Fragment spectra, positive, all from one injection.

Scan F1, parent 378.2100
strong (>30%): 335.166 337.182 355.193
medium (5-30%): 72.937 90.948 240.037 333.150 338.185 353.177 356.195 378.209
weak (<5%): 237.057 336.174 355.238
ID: Unknown. Elutes at 503 s.

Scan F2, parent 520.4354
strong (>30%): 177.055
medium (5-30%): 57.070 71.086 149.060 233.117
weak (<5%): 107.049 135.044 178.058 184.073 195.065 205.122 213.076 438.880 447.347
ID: Ion C32H58NO4+, likely [M+NH4]+ of C32H54O4; structure open. Confidence 0.98. Elutes at 605 s.
Fragment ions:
- m/z 233.117 C14H17O3+
- m/z 195.065 C10H11O4+
- m/z 177.055 C10H9O3+
- m/z 149.060 C9H9O2+
- m/z 71.086 C5H11+
- m/z 57.070 C4H9+

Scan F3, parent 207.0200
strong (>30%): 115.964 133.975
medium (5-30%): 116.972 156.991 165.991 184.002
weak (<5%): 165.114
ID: Unknown. Elutes at 622 s.

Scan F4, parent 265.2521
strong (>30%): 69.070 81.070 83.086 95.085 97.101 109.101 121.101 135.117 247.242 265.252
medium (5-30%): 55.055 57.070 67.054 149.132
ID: FA 18:1, C18H34O2, [M+H-H2O]+ (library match). Elutes at 501 s.
Fragment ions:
- m/z 265.252 precursor
- m/z 247.242 C18H31+ (loss of H2O)
- m/z 149.132 C11H17+
- m/z 135.117 C10H15+
- m/z 121.101 C9H13+
- m/z 109.101 C8H13+
- m/z 97.101 C7H13+
- m/z 95.085 C7H11+
- m/z 83.086 C6H11+
- m/z 81.070 C6H9+
- m/z 69.070 C5H9+
- m/z 67.054 C5H7+
- m/z 57.070 C4H9+
- m/z 55.055 C4H7+

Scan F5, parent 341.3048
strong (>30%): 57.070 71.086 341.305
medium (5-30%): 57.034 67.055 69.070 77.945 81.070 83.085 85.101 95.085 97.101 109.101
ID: The ion is C21H41O3+. Confidence 1.00. Elutes at 508 s.
Fragment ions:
- m/z 341.305 precursor
- m/z 109.101 C8H13+
- m/z 97.101 C7H13+
- m/z 95.085 C7H11+
- m/z 85.101 C6H13+
- m/z 83.085 C6H11+
- m/z 81.070 C6H9+
- m/z 71.086 C5H11+
- m/z 69.070 C5H9+
- m/z 67.055 C5H7+
- m/z 57.070 C4H9+
- m/z 57.034 C3H5O+

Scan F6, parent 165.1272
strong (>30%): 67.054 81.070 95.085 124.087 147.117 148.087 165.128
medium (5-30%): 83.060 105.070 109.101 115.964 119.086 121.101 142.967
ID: The ion is C11H17O+. Confidence 1.00. Elutes at 475 s.
Fragment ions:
- m/z 165.128 precursor
- m/z 147.117 C11H15+ (loss of H2O)
- m/z 121.101 C9H13+ (loss of C2H4O)
- m/z 119.086 C9H11+ (loss of C2H6O)
- m/z 109.101 C8H13+ (loss of C3H4O)
- m/z 105.070 C8H9+ (loss of C3H8O)
- m/z 95.085 C7H11+ (loss of C4H6O)
- m/z 81.070 C6H9+ (loss of C5H8O)
- m/z 67.054 C5H7+ (loss of C6H10O)

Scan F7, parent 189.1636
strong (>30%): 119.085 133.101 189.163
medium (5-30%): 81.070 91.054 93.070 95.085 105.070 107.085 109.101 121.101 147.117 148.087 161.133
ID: The ion is C14H21+. Confidence 1.00. Elutes at 475 s.
Fragment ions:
- m/z 189.163 precursor
- m/z 161.133 C12H17+ (loss of C2H4)
- m/z 147.117 C11H15+ (loss of C3H6)
- m/z 133.101 C10H13+ (loss of C4H8)
- m/z 121.101 C9H13+ (loss of C5H8)
- m/z 119.085 C9H11+ (loss of C5H10)
- m/z 109.101 C8H13+ (loss of C6H8)
- m/z 107.085 C8H11+ (loss of C6H10)
- m/z 105.070 C8H9+ (loss of C6H12)
- m/z 95.085 C7H11+ (loss of C7H10)
- m/z 93.070 C7H9+ (loss of C7H12)
- m/z 91.054 C7H7+ (loss of C7H14)
- m/z 81.070 C6H9+

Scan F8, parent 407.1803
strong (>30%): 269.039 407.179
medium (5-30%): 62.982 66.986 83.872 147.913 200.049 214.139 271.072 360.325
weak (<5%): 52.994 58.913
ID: Unknown. Elutes at 532 s.

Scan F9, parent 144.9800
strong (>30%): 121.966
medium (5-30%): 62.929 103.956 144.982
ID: Unknown. Elutes at 546 s.

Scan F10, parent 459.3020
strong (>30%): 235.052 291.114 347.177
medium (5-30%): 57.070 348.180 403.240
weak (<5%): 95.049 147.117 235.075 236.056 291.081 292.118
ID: Ion C28H44O3P+, likely [M+H]+ of C28H43O3P; structure open. Confidence 0.91. Elutes at 548 s.
Fragment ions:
- m/z 403.240 C24H36O3P+ (loss of C4H8)
- m/z 347.177 C20H28O3P+
- m/z 291.114 C16H20O3P+
- m/z 235.052 C12H12O3P+
- m/z 57.070 C4H9+
Ranked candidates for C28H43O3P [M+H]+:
- 49% bis(2,4-ditert-butylphenyl) hydrogen phosphite, CC(C)(C)c1ccc(OP(O)Oc2ccc(C(C)(C)C)cc2C(C)(C)C)c(C(C)(C)C)c1
- 3% bis(3,5-ditert-butylphenyl) hydrogen phosphite, CC(C)(C)c1cc(OP(O)Oc2cc(C(C)(C)C)cc(C(C)(C)C)c2)cc(C(C)(C)C)c1
- 3% bis(3,4-ditert-butylphenyl) hydrogen phosphite, CC(C)(C)c1ccc(OP(O)Oc2ccc(C(C)(C)C)c(C(C)(C)C)c2)cc1C(C)(C)C
- 45% not listed

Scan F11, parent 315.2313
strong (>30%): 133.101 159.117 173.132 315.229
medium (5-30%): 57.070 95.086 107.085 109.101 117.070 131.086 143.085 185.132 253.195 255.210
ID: No annotation. Elutes at 488 s.

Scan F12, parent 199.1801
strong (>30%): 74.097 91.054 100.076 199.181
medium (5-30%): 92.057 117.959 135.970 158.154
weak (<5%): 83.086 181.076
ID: Ion C11H23N2O+, likely [M+H]+ of C11H22N2O; structure open. Confidence 0.95. Elutes at 542 s.
Fragment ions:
- m/z 199.181 precursor
- m/z 158.154 C9H20NO+ (loss of C2H3N)
- m/z 100.076 C5H10NO+ (loss of C6H13N)
- m/z 91.054 C7H7+
- m/z 74.097 C4H12N+
Ranked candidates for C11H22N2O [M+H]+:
- 38% 3-cyclohexyl-1,1-diethylurea, CCN(CC)C(=O)NC1CCCCC1
- 62% not listed

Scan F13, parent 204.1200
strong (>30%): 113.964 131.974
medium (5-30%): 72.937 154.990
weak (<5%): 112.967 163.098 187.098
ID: No annotation. Elutes at 554 s.

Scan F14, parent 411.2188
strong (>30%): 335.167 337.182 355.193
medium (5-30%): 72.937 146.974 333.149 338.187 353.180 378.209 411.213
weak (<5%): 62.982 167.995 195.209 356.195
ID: Unknown. Elutes at 476 s.

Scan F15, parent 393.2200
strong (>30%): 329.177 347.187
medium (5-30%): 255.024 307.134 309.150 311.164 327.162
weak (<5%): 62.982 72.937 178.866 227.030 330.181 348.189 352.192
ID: Not annotated. Elutes at 497 s.

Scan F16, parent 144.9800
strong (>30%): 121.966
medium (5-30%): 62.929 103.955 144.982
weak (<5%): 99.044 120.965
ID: No annotation. Elutes at 485 s.

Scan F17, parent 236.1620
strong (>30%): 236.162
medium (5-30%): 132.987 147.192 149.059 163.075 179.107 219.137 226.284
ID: No annotation. Elutes at 493 s.

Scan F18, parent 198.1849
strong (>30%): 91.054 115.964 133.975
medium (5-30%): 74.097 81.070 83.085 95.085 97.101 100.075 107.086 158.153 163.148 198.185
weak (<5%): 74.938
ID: The ion is C12H24NO+. Confidence 0.99. Elutes at 493 s.
Fragment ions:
- m/z 198.185 precursor
- m/z 163.148 C12H19+ (loss of H2O + NH3)
- m/z 158.153 C9H20NO+ (loss of C3H4)
- m/z 107.086 C8H11+ (loss of C4H13NO)
- m/z 100.075 C5H10NO+ (loss of C7H14)
- m/z 97.101 C7H13+
- m/z 95.085 C7H11+
- m/z 91.054 C7H7+
- m/z 83.085 C6H11+
- m/z 81.070 C6H9+
- m/z 74.097 C4H12N+

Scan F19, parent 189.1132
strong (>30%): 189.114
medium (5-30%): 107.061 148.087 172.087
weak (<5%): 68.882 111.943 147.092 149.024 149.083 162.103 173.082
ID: The ion is C10H13N4+. Confidence 0.99. Elutes at 508 s.
Fragment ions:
- m/z 189.114 precursor
- m/z 173.082 C9H9N4+ (loss of CH4)
- m/z 172.087 C10H10N3+ (loss of NH3)
- m/z 162.103 C9H12N3+ (loss of HCN)
- m/z 149.083 C7H9N4+ (loss of C3H4)
- m/z 148.087 C8H10N3+ (loss of C2H3N)
- m/z 147.092 C9H11N2+ (loss of CH2N2)
- m/z 107.061 C6H7N2+ (loss of C4H6N2)

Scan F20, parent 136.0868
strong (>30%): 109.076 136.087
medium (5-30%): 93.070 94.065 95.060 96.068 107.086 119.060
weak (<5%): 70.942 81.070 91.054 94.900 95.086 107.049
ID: The ion is C7H10N3+. Confidence 1.00. Elutes at 492 s.
Fragment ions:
- m/z 136.087 precursor
- m/z 119.060 C7H7N2+ (loss of NH3)
- m/z 109.076 C6H9N2+ (loss of HCN)
- m/z 95.060 C5H7N2+ (loss of C2H3N)
- m/z 94.065 C6H8N+ (loss of CH2N2)
- m/z 81.070 C6H9+ (loss of CHN3)

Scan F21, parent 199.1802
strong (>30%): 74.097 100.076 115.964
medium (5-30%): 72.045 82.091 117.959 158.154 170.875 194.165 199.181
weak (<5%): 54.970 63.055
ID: Ion C11H23N2O+, likely [M+H]+ of C11H22N2O; structure open. Confidence 0.94. Elutes at 590 s.
Fragment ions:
- m/z 199.181 precursor
- m/z 158.154 C9H20NO+ (loss of C2H3N)
- m/z 100.076 C5H10NO+ (loss of C6H13N)
- m/z 74.097 C4H12N+
- m/z 72.045 C3H6NO+
Ranked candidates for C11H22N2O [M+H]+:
- 19% 3-cyclohexyl-1,1-diethylurea, CCN(CC)C(=O)NC1CCCCC1
- 81% not listed

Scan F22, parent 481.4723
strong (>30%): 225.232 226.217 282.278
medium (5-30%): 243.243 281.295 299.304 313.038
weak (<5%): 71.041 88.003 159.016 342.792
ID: Ion C30H61N2O2+, likely [M+H]+ of C30H60N2O2; structure open. Confidence 0.95. Elutes at 588 s.
Fragment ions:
- m/z 282.278 C18H36NO+
- m/z 281.295 C18H37N2+
- m/z 243.243 C14H31N2O+
- m/z 226.217 C14H28NO+
- m/z 225.232 C14H29N2+
Ranked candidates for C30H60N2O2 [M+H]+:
- 18% CCCCCCCCCCCCCCCC(=O)NCCNC(=O)CCCCCCCCCCC (in silico)
- 82% not listed

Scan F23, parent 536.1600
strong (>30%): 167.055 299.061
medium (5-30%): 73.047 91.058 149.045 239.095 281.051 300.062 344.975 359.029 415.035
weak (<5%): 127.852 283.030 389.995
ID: Unknown. Elutes at 600 s.

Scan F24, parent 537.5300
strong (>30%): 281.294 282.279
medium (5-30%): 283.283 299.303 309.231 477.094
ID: Not annotated. Elutes at 587 s.

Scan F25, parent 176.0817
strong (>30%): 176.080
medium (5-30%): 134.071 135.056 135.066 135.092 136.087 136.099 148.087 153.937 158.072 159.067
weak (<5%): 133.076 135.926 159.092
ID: The ion is C9H10N3O+. Confidence 0.93. Elutes at 545 s.
Fragment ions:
- m/z 176.080 precursor
- m/z 158.072 C9H8N3+ (loss of H2O)
- m/z 148.087 C8H10N3+ (loss of CO)
- m/z 135.056 C7H7N2O+ (loss of C2H3N)
- m/z 134.071 C7H8N3+ (loss of C2H2O)
- m/z 133.076 C8H9N2+ (loss of HNCO)

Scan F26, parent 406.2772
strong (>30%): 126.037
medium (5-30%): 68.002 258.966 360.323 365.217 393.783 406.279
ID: Unassigned. Elutes at 536 s.

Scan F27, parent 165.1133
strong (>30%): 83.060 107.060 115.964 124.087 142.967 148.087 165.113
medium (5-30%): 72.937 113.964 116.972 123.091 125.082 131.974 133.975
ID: The ion is C8H13N4+. Confidence 1.00. Elutes at 504 s.
Fragment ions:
- m/z 165.113 precursor
- m/z 148.087 C8H10N3+ (loss of NH3)
- m/z 125.082 C5H9N4+ (loss of C3H4)
- m/z 124.087 C6H10N3+ (loss of C2H3N)
- m/z 123.091 C7H11N2+ (loss of CH2N2)
- m/z 107.060 C6H7N2+ (loss of C2H6N2)
- m/z 83.060 C4H7N2+ (loss of C4H6N2)

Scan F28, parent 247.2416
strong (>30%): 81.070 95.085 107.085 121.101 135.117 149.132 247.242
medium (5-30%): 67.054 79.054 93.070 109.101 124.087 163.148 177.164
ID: The ion is C18H31+. Confidence 1.00. Elutes at 502 s.
Fragment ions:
- m/z 247.242 precursor
- m/z 177.164 C13H21+ (loss of C5H10)
- m/z 163.148 C12H19+ (loss of C6H12)
- m/z 149.132 C11H17+ (loss of C7H14)
- m/z 135.117 C10H15+
- m/z 121.101 C9H13+
- m/z 109.101 C8H13+
- m/z 107.085 C8H11+
- m/z 95.085 C7H11+
- m/z 93.070 C7H9+
- m/z 81.070 C6H9+
- m/z 79.054 C6H7+
- m/z 67.054 C5H7+

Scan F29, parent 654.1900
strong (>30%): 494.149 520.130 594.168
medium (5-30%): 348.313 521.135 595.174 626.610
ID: Unassigned. Elutes at 498 s.

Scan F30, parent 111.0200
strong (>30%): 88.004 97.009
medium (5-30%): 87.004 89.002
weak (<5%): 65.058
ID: Unknown. Elutes at 608 s.

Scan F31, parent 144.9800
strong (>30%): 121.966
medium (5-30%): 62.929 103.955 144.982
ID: No annotation. Elutes at 515 s.

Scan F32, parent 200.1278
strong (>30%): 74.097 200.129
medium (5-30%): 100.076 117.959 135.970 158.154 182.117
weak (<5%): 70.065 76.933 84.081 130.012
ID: The ion is C10H18NO3+. Confidence 1.00. Elutes at 478 s.
Fragment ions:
- m/z 200.129 precursor
- m/z 182.117 C10H16NO2+ (loss of H2O)
- m/z 100.076 C5H10NO+
- m/z 84.081 C5H10N+
- m/z 74.097 C4H12N+
- m/z 70.065 C4H8N+

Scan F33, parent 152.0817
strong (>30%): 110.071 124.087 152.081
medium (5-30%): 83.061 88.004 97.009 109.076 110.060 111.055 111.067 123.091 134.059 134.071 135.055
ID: The ion is C7H10N3O+. Confidence 1.00. Elutes at 559 s.
Fragment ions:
- m/z 152.081 precursor
- m/z 135.055 C7H7N2O+ (loss of NH3)
- m/z 134.071 C7H8N3+ (loss of H2O)
- m/z 124.087 C6H10N3+ (loss of CO)
- m/z 111.055 C5H7N2O+ (loss of C2H3N)
- m/z 110.071 C5H8N3+ (loss of C2H2O)
- m/z 110.060 C6H8NO+ (loss of CH2N2)
- m/z 109.076 C6H9N2+ (loss of HNCO)
- m/z 83.061 C4H7N2+ (loss of C3H3NO)
Ranked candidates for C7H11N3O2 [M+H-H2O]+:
- 30% 3-amino-4-(1H-imidazol-5-yl)butanoic acid, NC(CC(=O)O)Cc1cnc[nH]1
- 4% 1-Methyl-L-histidine, Cn1cnc(CC(N)C(=O)O)c1
- 66% not listed

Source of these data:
Source given for the study: C57BL/6N
Mass spectrometer: Q Exactive
Preparation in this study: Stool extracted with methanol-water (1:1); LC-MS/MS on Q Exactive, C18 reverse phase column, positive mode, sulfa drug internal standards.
Material: control food
Extract: methanol-water (1:1)
Time: necropsy
Latitude and longitude as deposited: 42.06 N, 87.67 W
Method: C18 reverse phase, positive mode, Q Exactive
Title: ONR Primary - Stool
Repository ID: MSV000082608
